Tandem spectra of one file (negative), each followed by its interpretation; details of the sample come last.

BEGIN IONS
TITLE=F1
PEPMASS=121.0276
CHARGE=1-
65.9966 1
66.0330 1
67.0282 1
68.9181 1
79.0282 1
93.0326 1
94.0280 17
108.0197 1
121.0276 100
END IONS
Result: Unknown. RT = 9.8 min Collision energy 30.

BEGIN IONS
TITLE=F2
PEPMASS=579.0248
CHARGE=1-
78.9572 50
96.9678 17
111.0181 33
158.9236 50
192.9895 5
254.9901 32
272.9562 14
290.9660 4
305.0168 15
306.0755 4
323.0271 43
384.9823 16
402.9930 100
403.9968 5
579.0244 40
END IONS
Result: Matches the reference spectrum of Uridine 5'-diphosphoglucuronic acid. Formula C15H22N2O18P2, ion [M-H]-, structure C1(O)C(O)C(COP(=O)(O)OP(=O)(O)OC2OC(C(=O)O)C(O)C(O)C2O)OC1n1ccc(O)nc1=O. Regioisomers cannot be ruled out by MS2. RT = 8.8 min Collision energy 30.

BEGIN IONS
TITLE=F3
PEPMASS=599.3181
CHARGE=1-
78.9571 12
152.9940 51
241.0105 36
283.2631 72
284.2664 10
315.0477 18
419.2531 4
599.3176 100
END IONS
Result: Lipid: LPI 18:0 (C27H53O12P, [M-H]-). Branching and the place of the chain on the backbone are not determined. RT = 10.1 min Collision energy 30.

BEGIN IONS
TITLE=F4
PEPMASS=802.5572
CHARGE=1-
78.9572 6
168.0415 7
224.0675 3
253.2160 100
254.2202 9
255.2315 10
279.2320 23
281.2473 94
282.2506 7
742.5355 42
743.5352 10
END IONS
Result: [M+HCOO]- of PC 16:1_18:1, C42H80NO8P (rule-based lipid annotation). Chain lengths come from the fragments; sn-positions and double-bond positions are open. RT = 10.2 min Collision energy 30.

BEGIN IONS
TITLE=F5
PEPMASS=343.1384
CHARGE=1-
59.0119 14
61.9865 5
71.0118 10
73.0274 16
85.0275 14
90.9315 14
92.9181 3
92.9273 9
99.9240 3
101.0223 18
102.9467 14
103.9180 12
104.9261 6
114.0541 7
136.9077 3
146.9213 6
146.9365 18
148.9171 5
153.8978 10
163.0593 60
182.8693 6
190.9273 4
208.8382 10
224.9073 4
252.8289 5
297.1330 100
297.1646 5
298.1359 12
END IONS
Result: Ion formula C16H23O8-; adduct and structure open. Confidence 0.98. RT = 9.2 min Collision energy 30.

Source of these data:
Organism: Homo sapiens
Genotype: SIRT3 knockdown (shSIRT3)
Strain: RKO
Material: colorectal cancer cells
Time: 72 h pyruvate deprivation
Method: negative mode, HSS T3 reversed phase
Treatment: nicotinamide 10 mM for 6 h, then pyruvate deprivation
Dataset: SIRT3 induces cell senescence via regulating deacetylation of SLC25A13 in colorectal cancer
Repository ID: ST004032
